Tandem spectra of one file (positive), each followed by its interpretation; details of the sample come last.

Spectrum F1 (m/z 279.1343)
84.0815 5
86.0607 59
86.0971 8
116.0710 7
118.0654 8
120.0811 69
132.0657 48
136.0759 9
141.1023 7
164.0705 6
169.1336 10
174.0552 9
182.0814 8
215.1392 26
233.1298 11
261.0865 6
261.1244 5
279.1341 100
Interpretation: C14H19N2O4+; most likely C14H18N2O4 as [M+H]+. No structure assigned. Likely class: Carboxylic acids and derivatives. Estimated probability 0.90. Retention 1.3 min.
Peaks:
84.0815 = C5H10N+
86.0607 = C4H8NO+
86.0971 = C5H12N+
116.0710 = C5H10NO2+
118.0654 = C8H8N+
120.0811 = C8H10N+
132.0657 = C5H10NO3+
136.0759 = C8H10NO+
141.1023 = C7H13N2O+
164.0705 = C9H10NO2+
174.0552 = C10H8NO2+
182.0814 = C9H12NO3+ (loss of C5H7NO)
261.1244 = C14H17N2O3+ (loss of H2O)
279.1341 = C14H19N2O4+ precursor
Ranked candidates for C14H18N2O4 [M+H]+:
NC(Cc1ccccc1)C(=O)N1CC(O)CC1C(=O)O: 0.39
none of these: 0.61

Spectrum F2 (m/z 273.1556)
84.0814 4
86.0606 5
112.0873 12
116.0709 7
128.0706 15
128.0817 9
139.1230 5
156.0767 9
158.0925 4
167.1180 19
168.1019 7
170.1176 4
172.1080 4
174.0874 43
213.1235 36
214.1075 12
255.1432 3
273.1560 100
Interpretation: C11H21N4O4+; most likely C11H20N4O4 as [M+H]+. No structure assigned. Likely class: Carboxylic acids and derivatives. Estimated probability 0.97. Retention 1.4 min.
Peaks:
84.0814 = C5H10N+
86.0606 = C4H8NO+
112.0873 = C5H10N3+
116.0709 = C5H10NO2+
128.0706 = C6H10NO2+
128.0817 = C5H10N3O+
139.1230 = C8H15N2+
156.0767 = C6H10N3O2+
158.0925 = C6H12N3O2+
167.1180 = C9H15N2O+
168.1019 = C9H14NO2+
170.1176 = C9H16NO2+
172.1080 = C7H14N3O2+
174.0874 = C6H12N3O3+ (loss of C5H9NO)
213.1235 = C10H17N2O3+ (loss of CH4N2O)
214.1075 = C10H16NO4+ (loss of CH5N3)
273.1560 = C11H21N4O4+ precursor

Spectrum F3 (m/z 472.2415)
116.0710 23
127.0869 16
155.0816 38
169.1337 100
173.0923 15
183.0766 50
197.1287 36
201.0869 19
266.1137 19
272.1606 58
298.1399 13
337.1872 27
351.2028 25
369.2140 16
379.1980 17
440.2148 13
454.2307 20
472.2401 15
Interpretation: C20H34N5O8+; most likely C20H33N5O8 as [M+H]+. No structure assigned. Likely class: Polypeptides. Estimated probability 0.96. Retention 1.4 min.
Peaks:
116.0710 = C5H10NO2+
127.0869 = C6H11N2O+
155.0816 = C7H11N2O2+
169.1337 = C9H17N2O+
173.0923 = C7H13N2O3+
183.0766 = C8H11N2O3+
197.1287 = C10H17N2O2+
201.0869 = C8H13N2O4+
266.1137 = C12H16N3O4+
272.1606 = C12H22N3O4+
298.1399 = C13H20N3O5+
369.2140 = C17H29N4O5+
379.1980 = C18H27N4O5+ (loss of C2H7NO3)
440.2148 = C19H30N5O7+ (loss of CH4O)
454.2307 = C20H32N5O7+ (loss of H2O)
472.2401 = C20H34N5O8+ precursor

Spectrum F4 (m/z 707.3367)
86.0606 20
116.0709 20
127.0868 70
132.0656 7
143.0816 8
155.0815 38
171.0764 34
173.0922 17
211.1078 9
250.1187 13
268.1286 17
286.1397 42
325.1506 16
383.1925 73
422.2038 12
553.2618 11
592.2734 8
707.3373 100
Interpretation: C31H47N8O11+; most likely C31H46N8O11 as [M+H]+. No structure assigned. Likely class: Polypeptides. Estimated probability 0.93. Retention 1.3 min.
Peaks:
86.0606 = C4H8NO+
116.0709 = C5H10NO2+
127.0868 = C6H11N2O+
132.0656 = C5H10NO3+
143.0816 = C6H11N2O2+
155.0815 = C7H11N2O2+
171.0764 = C7H11N2O3+
173.0922 = C7H13N2O3+
211.1078 = C10H15N2O3+
250.1187 = C12H16N3O3+
268.1286 = C12H18N3O4+
286.1397 = C12H20N3O5+
553.2618 = C24H37N6O9+
592.2734 = C26H38N7O9+
707.3373 = C31H47N8O11+ precursor
Ranked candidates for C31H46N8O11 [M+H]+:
NCC(=O)N1CCCC1C(=O)N1CC(O)CC1C(=O)NCC(=O)N1CCCC1C(=O)N1CC(O)CC1C(=O)NCC(=O)N1CCCC1C(=O)O (in silico): 0.11
none of these: 0.89

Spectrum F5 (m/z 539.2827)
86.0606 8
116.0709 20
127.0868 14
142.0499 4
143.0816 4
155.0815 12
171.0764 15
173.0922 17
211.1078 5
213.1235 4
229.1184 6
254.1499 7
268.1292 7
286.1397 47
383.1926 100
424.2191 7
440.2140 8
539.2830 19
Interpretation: C24H39N6O8+; most likely C24H38N6O8 as [M+H]+. No structure assigned. Likely class: Polypeptides. Estimated probability 0.93. Retention 1.4 min.
Peaks:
86.0606 = C4H8NO+
116.0709 = C5H10NO2+
127.0868 = C6H11N2O+
142.0499 = C6H8NO3+
155.0815 = C7H11N2O2+
171.0764 = C7H11N2O3+
173.0922 = C7H13N2O3+
211.1078 = C10H15N2O3+
213.1235 = C10H17N2O3+
229.1184 = C10H17N2O4+
254.1499 = C12H20N3O3+
268.1292 = C12H18N3O4+
286.1397 = C12H20N3O5+
383.1926 = C17H27N4O6+
424.2191 = C19H30N5O6+
440.2140 = C19H30N5O7+ (loss of C5H9NO)
539.2830 = C24H39N6O8+ precursor
Ranked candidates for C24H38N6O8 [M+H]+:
CC(C)C(N)C(=O)NCC(=O)N1CCCC1C(=O)N1CC(O)CC1C(=O)NCC(=O)N1CCCC1C(=O)O (in silico): 0.19
none of these: 0.81

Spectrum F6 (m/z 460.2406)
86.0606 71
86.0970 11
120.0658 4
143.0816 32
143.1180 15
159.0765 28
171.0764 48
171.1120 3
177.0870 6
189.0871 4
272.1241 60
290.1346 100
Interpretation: C19H34N5O8+; most likely C19H33N5O8 as [M+H]+. No structure assigned. Likely class: Carboxylic acids and derivatives. Estimated probability 0.99. Retention 1.4 min.
Peaks:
86.0606 = C4H8NO+
86.0970 = C5H12N+
143.0816 = C6H11N2O2+
143.1180 = C7H15N2O+
159.0765 = C6H11N2O3+
171.0764 = C7H11N2O3+
177.0870 = C6H13N2O4+
272.1241 = C11H18N3O5+
290.1346 = C11H20N3O6+

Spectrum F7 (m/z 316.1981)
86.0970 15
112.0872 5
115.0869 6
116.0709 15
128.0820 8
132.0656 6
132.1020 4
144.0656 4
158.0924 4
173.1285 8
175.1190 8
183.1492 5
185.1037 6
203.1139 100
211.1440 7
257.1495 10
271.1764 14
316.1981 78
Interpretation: C13H26N5O4+; most likely C13H25N5O4 as [M+H]+. No structure assigned. Likely class: Carboxylic acids and derivatives. Estimated probability 0.97. Retention 1.4 min.
Peaks:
86.0970 = C5H12N+
112.0872 = C5H10N3+
115.0869 = C5H11N2O+
116.0709 = C5H10NO2+
128.0820 = C5H10N3O+
132.0656 = C5H10NO3+
132.1020 = C6H14NO2+
144.0656 = C6H10NO3+
173.1285 = C8H17N2O2+
175.1190 = C6H15N4O2+
183.1492 = C10H19N2O+
185.1037 = C7H13N4O2+
203.1139 = C7H15N4O3+
211.1440 = C11H19N2O2+
257.1495 = C12H21N2O4+ (loss of CH5N3)
271.1764 = C12H23N4O3+ (loss of CH3NO)
316.1981 = C13H26N5O4+ precursor

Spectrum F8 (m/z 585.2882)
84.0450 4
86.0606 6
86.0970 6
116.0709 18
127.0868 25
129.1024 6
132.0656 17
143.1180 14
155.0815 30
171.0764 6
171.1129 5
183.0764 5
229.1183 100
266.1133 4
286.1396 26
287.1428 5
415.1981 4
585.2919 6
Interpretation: C25H41N6O10+; most likely C25H40N6O10 as [M+H]+. No structure assigned. Likely class: Polypeptides. Estimated probability 0.97. Retention 1.4 min.
Peaks:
86.0606 = C4H8NO+
86.0970 = C5H12N+
116.0709 = C5H10NO2+
127.0868 = C6H11N2O+
129.1024 = C6H13N2O+
132.0656 = C5H10NO3+
143.1180 = C7H15N2O+
155.0815 = C7H11N2O2+
171.0764 = C7H11N2O3+
171.1129 = C8H15N2O2+
183.0764 = C8H11N2O3+
229.1183 = C10H17N2O4+
266.1133 = C12H16N3O4+
286.1396 = C12H20N3O5+
415.1981 = C20H31O9+
585.2919 = C25H41N6O10+ precursor

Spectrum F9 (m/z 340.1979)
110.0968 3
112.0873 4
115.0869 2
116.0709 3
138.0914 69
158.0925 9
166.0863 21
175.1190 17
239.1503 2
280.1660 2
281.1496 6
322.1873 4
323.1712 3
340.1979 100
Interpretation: Ion formula C15H26N5O4+; adduct and structure open. Estimated probability 0.99. Retention 1.4 min.
Peaks:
110.0968 = C7H12N+
112.0873 = C5H10N3+
116.0709 = C5H10NO2+
138.0914 = C8H12NO+
158.0925 = C6H12N3O2+
166.0863 = C9H12NO2+
175.1190 = C6H15N4O2+
281.1496 = C14H21N2O4+ (loss of CH5N3)
322.1873 = C15H24N5O3+ (loss of H2O)
340.1979 = C15H26N5O4+ precursor

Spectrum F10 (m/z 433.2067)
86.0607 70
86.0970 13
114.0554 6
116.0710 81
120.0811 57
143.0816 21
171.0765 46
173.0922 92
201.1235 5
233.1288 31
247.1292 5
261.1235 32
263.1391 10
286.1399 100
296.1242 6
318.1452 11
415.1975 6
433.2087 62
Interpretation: C21H29N4O6+; most likely C21H28N4O6 as [M+H]+. No structure assigned. Likely class: Carboxylic acids and derivatives. Estimated probability 1.00. Retention 1.4 min.
Peaks:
86.0607 = C4H8NO+
86.0970 = C5H12N+
114.0554 = C5H8NO2+
116.0710 = C5H10NO2+
120.0811 = C8H10N+
143.0816 = C6H11N2O2+
171.0765 = C7H11N2O3+
173.0922 = C7H13N2O3+
201.1235 = C9H17N2O3+
233.1288 = C13H17N2O2+
247.1292 = C10H19N2O5+
261.1235 = C14H17N2O3+
263.1391 = C14H19N2O3+
286.1399 = C12H20N3O5+
296.1242 = C13H18N3O5+
318.1452 = C16H20N3O4+
415.1975 = C21H27N4O5+ (loss of H2O)
433.2087 = C21H29N4O6+ precursor
Ranked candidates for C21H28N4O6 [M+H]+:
NC(Cc1ccccc1)C(=O)N1CC(O)CC1C(=O)NCC(=O)N1CCCC1C(=O)O (in silico): 0.22
none of these: 0.78

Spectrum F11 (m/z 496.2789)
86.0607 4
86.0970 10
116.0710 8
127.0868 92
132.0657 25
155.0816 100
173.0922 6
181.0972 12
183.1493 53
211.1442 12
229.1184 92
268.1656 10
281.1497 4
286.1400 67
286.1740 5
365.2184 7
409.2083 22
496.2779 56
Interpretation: C23H38N5O7+; most likely C23H37N5O7 as [M+H]+. No structure assigned. Likely class: Polypeptides. Estimated probability 1.00. Retention 1.4 min.
Peaks:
86.0970 = C5H12N+
116.0710 = C5H10NO2+
127.0868 = C6H11N2O+
132.0657 = C5H10NO3+
155.0816 = C7H11N2O2+
173.0922 = C7H13N2O3+
181.0972 = C9H13N2O2+
183.1493 = C10H19N2O+
211.1442 = C11H19N2O2+
229.1184 = C10H17N2O4+
268.1656 = C13H22N3O3+
286.1400 = C12H20N3O5+
365.2184 = C18H29N4O4+
409.2083 = C19H29N4O6+ (loss of C4H9NO)
496.2779 = C23H38N5O7+ precursor
Ranked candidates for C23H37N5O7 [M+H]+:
CC(C)CC(NC(=O)C1CCCN1)C(=O)NCC(=O)N1CCCC1C(=O)N1CC(O)CC1C(=O)O (in silico): 0.08
CCC(C)C(NC(=O)C1CCCN1)C(=O)NCC(=O)N1CCCC1C(=O)N1CC(O)CC1C(=O)O (in silico): 0.03
none of these: 0.89

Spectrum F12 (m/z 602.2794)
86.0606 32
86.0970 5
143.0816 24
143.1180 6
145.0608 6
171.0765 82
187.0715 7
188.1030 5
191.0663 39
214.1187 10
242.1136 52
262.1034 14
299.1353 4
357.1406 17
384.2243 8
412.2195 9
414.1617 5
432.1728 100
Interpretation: C24H40N7O11+; most likely C24H39N7O11 as [M+H]+. No structure assigned. Estimated probability 0.99. Retention 1.4 min.
Peaks:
86.0606 = C4H8NO+
86.0970 = C5H12N+
143.0816 = C6H11N2O2+
143.1180 = C7H15N2O+
145.0608 = C5H9N2O3+
171.0765 = C7H11N2O3+
187.0715 = C7H11N2O4+
188.1030 = C7H14N3O3+
191.0663 = C6H11N2O5+
214.1187 = C9H16N3O3+
242.1136 = C10H16N3O4+
262.1034 = C9H16N3O6+
414.1617 = C16H24N5O8+
432.1728 = C16H26N5O9+

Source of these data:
Organism or sample type: Alteromonas
Mass spectrometer: Q Exactive
Genotype: wild type
Extract: PPL SPE, acidified to pH 2
Method: native ESI with post-column iron addition
Medium: iron-supplemented medium
Data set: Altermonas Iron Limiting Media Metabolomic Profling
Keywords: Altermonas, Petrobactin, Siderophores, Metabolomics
